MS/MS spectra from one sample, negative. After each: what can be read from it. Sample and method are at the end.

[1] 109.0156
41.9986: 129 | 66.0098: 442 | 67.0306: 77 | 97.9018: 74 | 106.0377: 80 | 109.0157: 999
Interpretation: Composition C3HN4O-; not identified further. Confidence 0.99. Retention 99 s. Collision energy 30.
Peak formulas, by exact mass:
41.9986 = CNO- loss of C2HN3
109.0157 = C3HN4O- (precursor)

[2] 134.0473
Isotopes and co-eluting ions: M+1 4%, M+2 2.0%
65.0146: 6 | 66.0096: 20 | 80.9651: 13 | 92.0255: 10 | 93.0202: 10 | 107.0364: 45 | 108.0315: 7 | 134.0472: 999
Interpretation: Ion C5H4N5-, likely [M-H]- of C5H5N5; structure open. Confidence 0.98. Retention 89 s. Collision energy 30.
Peak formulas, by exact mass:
65.0146 = C3HN2- loss of C2H3N3
92.0255 = C4H2N3- loss of CH2N2
107.0364 = C4H3N4- loss of HCN
134.0472 = C5H4N5- (precursor)

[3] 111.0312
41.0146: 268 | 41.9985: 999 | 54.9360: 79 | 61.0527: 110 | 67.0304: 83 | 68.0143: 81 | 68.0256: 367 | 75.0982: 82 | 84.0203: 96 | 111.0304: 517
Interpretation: Composition C3H3N4O-; not identified further. Confidence 1.00. Retention 92 s. Collision energy 30.
Peak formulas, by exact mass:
41.9985 = CNO- loss of C2H3N3
111.0304 = C3H3N4O- (precursor)

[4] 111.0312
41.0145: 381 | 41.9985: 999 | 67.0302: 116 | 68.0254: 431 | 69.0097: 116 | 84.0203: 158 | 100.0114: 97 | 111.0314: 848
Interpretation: Composition C3H3N4O-; not identified further. Confidence 1.00. Retention 103 s. Collision energy 30.
Peak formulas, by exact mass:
41.9985 = CNO- loss of C2H3N3
69.0097 = C2HN2O- loss of CH2N2
111.0314 = C3H3N4O- (precursor)

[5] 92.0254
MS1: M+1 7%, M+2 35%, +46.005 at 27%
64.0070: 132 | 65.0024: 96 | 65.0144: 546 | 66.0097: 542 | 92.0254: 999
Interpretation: Ion C4H2N3-, likely [M-H]- of C4H3N3; structure open. Confidence 0.96. Retention 97 s. Collision energy 30.
Peak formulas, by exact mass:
64.0070 = C3N2-•
65.0144 = C3HN2- loss of HCN
92.0254 = C4H2N3- (precursor)

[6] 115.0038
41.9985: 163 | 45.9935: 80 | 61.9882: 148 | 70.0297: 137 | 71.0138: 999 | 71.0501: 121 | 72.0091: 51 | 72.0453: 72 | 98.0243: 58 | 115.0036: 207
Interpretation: Composition C4H3O4-; not identified further. Confidence 1.00. Retention 88 s. Collision energy 30.
Peak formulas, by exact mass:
71.0138 = C3H3O2- loss of CO2
115.0036 = C4H3O4- (precursor)

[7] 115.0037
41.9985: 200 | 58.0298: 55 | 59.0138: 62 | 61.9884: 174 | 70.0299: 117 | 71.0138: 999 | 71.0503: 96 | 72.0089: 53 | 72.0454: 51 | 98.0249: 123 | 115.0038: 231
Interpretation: Composition C4H3O4-; not identified further. Confidence 1.00. Retention 99 s. Collision energy 30.
Peak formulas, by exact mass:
59.0138 = C2H3O2- loss of C2O2
71.0138 = C3H3O2- loss of CO2
115.0038 = C4H3O4- (precursor)

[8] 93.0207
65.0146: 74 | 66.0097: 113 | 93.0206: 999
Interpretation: Ion C3HN4-, likely [M-H]- of C3H2N4; structure open. Confidence 0.99. Retention 94 s. Collision energy 30.
Structure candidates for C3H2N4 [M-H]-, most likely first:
24% 2H-triazole-4-carbonitrile, N#Cc1cn[nH]n1
10% hydrazonomalononitrile, N#CC(C#N)=NN
9% 1H-1,2,4-triazole-5-carbonitrile, N#Cc1ncn[nH]1
57% other

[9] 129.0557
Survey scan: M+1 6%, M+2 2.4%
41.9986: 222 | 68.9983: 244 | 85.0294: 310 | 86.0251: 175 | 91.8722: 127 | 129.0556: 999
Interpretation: Composition C6H9O3-; not identified further. Confidence 1.00. Retention 95 s. Collision energy 30.
Peak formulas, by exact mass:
68.9983 = C3HO2- loss of C3H8O
85.0294 = C4H5O2- loss of C2H4O
129.0556 = C6H9O3- (precursor)

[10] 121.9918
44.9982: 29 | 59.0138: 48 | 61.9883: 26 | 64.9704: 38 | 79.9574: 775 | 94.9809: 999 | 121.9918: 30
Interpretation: Ion C2H4NO3S-, likely [M-H]- of C2H5NO3S; structure open. Confidence 0.95. Retention 94 s. Collision energy 30.
Structure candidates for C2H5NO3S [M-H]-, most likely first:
10% (methylideneamino) methanesulfonate, C=NOS(C)(=O)=O
3% CS(=O)(=O)OC=N (in silico)
87% other
Peak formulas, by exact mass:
59.0138 = C2H3O2- loss of HNOS
94.9809 = CH3O3S- loss of HCN
121.9918 = C2H4NO3S- (precursor)

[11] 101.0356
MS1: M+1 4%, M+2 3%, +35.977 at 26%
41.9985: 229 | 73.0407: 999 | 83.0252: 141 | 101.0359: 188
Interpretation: Ion C3H5N2O2-, likely [M-H]- of C3H6N2O2; structure open. Confidence 1.00. Retention 98 s. Collision energy 30.
Structure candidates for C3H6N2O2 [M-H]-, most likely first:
31% 2-formamidoacetamide, NC(=O)CNC=O
69% other
Peak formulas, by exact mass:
41.9985 = CNO- loss of C2H5NO
73.0407 = C2H5N2O- loss of CO
83.0252 = C3H3N2O- loss of H2O
101.0359 = C3H5N2O2- (precursor)

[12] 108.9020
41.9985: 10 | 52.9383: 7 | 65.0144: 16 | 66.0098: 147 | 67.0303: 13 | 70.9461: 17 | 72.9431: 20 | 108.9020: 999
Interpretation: Not annotated. Retention 96 s. Collision energy 30.

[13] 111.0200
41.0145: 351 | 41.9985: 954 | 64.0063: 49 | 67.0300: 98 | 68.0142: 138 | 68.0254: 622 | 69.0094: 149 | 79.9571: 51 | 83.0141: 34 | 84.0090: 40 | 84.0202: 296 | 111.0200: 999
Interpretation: Ion C4H3N2O2-, likely [M-H]- of C4H4N2O2; structure open. Confidence 1.00. Retention 94 s. Collision energy 30.
Structure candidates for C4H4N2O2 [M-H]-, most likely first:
19% Uracil, O=c1cc[nH]c(=O)[nH]1
11% 4-hydroxy-1H-pyrimidin-6-one, O=c1cc(O)nc[nH]1
70% other
Peak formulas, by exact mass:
41.9985 = CNO- loss of C3H3NO
67.0300 = C3H3N2- loss of CO2
68.0142 = C3H2NO- loss of HNCO
69.0094 = C2HN2O- loss of C2H2O
84.0090 = C3H2NO2- loss of HCN
111.0200 = C4H3N2O2- (precursor)

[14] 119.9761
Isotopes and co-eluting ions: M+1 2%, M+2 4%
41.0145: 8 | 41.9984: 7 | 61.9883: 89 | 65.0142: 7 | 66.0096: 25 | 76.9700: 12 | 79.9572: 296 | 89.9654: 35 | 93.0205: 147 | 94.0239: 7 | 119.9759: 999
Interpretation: Composition C2H2NO3S-; not identified further. Confidence 0.99. Retention 88 s. Collision energy 30.
Peak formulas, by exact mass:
76.9700 = CHO2S- loss of HNCO
89.9654 = CNO2S- loss of CH2O
119.9759 = C2H2NO3S- (precursor)

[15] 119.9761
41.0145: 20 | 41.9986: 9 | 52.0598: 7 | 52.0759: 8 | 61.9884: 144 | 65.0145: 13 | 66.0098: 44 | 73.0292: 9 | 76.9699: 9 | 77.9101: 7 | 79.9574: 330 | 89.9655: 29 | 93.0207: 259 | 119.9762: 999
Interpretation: Composition C2H2NO3S-; not identified further. Confidence 0.99. Retention 99 s. Collision energy 30.
Peak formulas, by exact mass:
89.9655 = CNO2S- loss of CH2O
119.9762 = C2H2NO3S- (precursor)

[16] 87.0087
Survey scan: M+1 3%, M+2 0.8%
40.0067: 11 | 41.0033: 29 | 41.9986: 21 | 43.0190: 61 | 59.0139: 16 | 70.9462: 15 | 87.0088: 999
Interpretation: Composition C3H3O3-; not identified further. Confidence 1.00. Retention 98 s. Collision energy 30.
Peak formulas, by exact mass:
41.0033 = C2HO- loss of CH2O2
43.0190 = C2H3O- loss of CO2
59.0139 = C2H3O2- loss of CO
87.0088 = C3H3O3- (precursor)

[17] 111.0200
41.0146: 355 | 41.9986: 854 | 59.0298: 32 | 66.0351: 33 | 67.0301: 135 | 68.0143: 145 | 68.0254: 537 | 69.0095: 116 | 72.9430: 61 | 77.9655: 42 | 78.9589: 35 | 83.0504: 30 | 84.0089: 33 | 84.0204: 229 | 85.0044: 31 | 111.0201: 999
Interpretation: Ion C4H3N2O2-, likely [M-H]- of C4H4N2O2; structure open. Confidence 1.00. Retention 99 s. Collision energy 30.
Structure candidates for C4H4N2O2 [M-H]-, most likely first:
19% Uracil, O=c1cc[nH]c(=O)[nH]1
11% 4-hydroxy-1H-pyrimidin-6-one, O=c1cc(O)nc[nH]1
70% other
Peak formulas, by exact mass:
41.9986 = CNO- loss of C3H3NO
67.0301 = C3H3N2- loss of CO2
68.0143 = C3H2NO- loss of HNCO
69.0095 = C2HN2O- loss of C2H2O
111.0201 = C4H3N2O2- (precursor)

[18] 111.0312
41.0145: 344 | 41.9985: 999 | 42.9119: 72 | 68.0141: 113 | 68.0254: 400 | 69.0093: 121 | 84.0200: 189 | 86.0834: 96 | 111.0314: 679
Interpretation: Composition C3H3N4O-; not identified further. Confidence 1.00. Retention 98 s. Collision energy 30.
Peak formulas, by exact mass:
41.9985 = CNO- loss of C2H3N3
69.0093 = C2HN2O- loss of CH2N2
111.0314 = C3H3N4O- (precursor)

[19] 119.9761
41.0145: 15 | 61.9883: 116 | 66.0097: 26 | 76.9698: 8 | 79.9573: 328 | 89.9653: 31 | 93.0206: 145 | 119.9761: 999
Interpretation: Composition C2H2NO3S-; not identified further. Confidence 0.99. Retention 94 s. Collision energy 30.
Peak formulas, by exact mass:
89.9653 = CNO2S- loss of CH2O
119.9761 = C2H2NO3S- (precursor)

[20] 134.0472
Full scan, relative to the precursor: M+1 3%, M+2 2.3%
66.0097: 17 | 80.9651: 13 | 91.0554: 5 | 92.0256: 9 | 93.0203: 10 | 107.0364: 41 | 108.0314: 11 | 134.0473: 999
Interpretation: Ion C5H4N5-, likely [M-H]- of C5H5N5; structure open. Confidence 0.97. Retention 95 s. Collision energy 30.
Peak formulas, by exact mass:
92.0256 = C4H2N3- loss of CH2N2
107.0364 = C4H3N4- loss of HCN
134.0473 = C5H4N5- (precursor)

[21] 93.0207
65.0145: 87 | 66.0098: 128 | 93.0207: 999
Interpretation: Ion C3HN4-, likely [M-H]- of C3H2N4; structure open. Confidence 1.00. Retention 100 s. Collision energy 30.
Structure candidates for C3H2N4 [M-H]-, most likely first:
24% 2H-triazole-4-carbonitrile, N#Cc1cn[nH]n1
10% hydrazonomalononitrile, N#CC(C#N)=NN
9% 1H-1,2,4-triazole-5-carbonitrile, N#Cc1ncn[nH]1
57% other

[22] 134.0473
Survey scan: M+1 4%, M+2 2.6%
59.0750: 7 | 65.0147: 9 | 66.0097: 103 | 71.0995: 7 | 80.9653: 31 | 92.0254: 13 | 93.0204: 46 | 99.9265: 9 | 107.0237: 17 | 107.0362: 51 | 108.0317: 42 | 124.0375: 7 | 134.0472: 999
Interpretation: Ion C5H4N5-, likely [M-H]- of C5H5N5; structure open. Confidence 0.98. Retention 100 s. Collision energy 30.
Peak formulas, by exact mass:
65.0147 = C3HN2- loss of C2H3N3
92.0254 = C4H2N3- loss of CH2N2
107.0362 = C4H3N4- loss of HCN
134.0472 = C5H4N5- (precursor)

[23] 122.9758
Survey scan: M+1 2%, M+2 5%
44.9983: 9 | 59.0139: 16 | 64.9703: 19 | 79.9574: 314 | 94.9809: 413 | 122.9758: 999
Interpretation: Ion C2H3O4S-, likely [M-H]- of C2H4O4S; structure open. Confidence 0.98. Retention 98 s. Collision energy 30.
Structure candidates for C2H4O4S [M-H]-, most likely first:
48% Sulfoacetaldehyde, O=CCS(=O)(=O)O
4% oxirane-2-sulfonic acid, O=S(=O)(O)C1CO1
48% other
Peak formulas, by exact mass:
64.9703 = HO2S- loss of C2H2O2
94.9809 = CH3O3S- loss of CO
122.9758 = C2H3O4S- (precursor)

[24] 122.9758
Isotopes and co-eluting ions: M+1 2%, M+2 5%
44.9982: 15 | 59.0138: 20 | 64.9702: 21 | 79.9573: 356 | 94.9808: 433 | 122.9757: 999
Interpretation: Ion C2H3O4S-, likely [M-H]- of C2H4O4S; structure open. Confidence 0.98. Retention 93 s. Collision energy 30.
Structure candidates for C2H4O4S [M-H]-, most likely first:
48% Sulfoacetaldehyde, O=CCS(=O)(=O)O
4% oxirane-2-sulfonic acid, O=S(=O)(O)C1CO1
48% other
Peak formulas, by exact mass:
59.0138 = C2H3O2- loss of O2S
64.9702 = HO2S- loss of C2H2O2
94.9808 = CH3O3S- loss of CO
122.9757 = C2H3O4S- (precursor)

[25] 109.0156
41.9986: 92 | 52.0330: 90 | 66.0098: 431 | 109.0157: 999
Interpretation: Composition C3HN4O-; not identified further. Confidence 0.98. Retention 93 s. Collision energy 30.
Peak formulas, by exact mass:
41.9986 = CNO- loss of C2HN3
109.0157 = C3HN4O- (precursor)

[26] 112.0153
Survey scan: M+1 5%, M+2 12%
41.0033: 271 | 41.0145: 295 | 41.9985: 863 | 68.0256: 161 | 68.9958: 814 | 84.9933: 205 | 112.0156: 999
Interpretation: Ion C3H2N3O2-, likely [M-H]- of C3H3N3O2; structure open. Confidence 0.99. Retention 101 s. Collision energy 30.
Structure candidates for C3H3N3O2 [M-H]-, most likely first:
14% 2H-1,2,4-triazine-3,5-dione, O=c1cn[nH]c(=O)[nH]1
7% 2-amino-1H-imidazole-4,5-dione, NC1=NC(=O)C(=O)N1
5% 1H-1,3,5-triazine-2,4-dione, O=c1nc[nH]c(=O)[nH]1
74% other
Peak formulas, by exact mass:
41.0033 = C2HO- loss of CHN3O
41.9985 = CNO- loss of C2H2N2O
112.0156 = C3H2N3O2- (precursor)

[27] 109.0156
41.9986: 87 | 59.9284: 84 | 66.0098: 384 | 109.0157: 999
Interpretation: Composition C3HN4O-; not identified further. Confidence 0.98. Retention 88 s. Collision energy 30.
Peak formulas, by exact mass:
41.9986 = CNO- loss of C2HN3
109.0157 = C3HN4O- (precursor)

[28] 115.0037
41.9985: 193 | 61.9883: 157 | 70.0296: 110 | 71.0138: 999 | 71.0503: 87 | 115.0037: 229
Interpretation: Composition C4H3O4-; not identified further. Confidence 1.00. Retention 94 s. Collision energy 30.
Peak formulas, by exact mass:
71.0138 = C3H3O2- loss of CO2
115.0037 = C4H3O4- (precursor)

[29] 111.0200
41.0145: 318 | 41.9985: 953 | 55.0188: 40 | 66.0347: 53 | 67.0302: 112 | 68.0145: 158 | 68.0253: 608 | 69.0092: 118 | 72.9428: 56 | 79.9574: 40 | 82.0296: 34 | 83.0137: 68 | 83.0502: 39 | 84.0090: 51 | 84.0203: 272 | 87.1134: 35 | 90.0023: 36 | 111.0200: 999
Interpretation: Ion C4H3N2O2-, likely [M-H]- of C4H4N2O2; structure open. Confidence 0.99. Retention 89 s. Collision energy 30.
Structure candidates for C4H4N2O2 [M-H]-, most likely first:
19% Uracil, O=c1cc[nH]c(=O)[nH]1
11% 4-hydroxy-1H-pyrimidin-6-one, O=c1cc(O)nc[nH]1
70% other
Peak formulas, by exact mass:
41.9985 = CNO- loss of C3H3NO
55.0188 = C3H3O- loss of CN2O
67.0302 = C3H3N2- loss of CO2
68.0145 = C3H2NO- loss of HNCO
69.0092 = C2HN2O- loss of C2H2O
84.0090 = C3H2NO2- loss of HCN
111.0200 = C4H3N2O2- (precursor)

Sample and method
Acquired on: Thermo Orbitrap Exploris 120
Sample: run type: pooled QC; material: Tumor cells; chromatography: HILIC; ACQUITY UPLC BEH Amide (150 x 2.1 mm, 1.7 μm)
Study: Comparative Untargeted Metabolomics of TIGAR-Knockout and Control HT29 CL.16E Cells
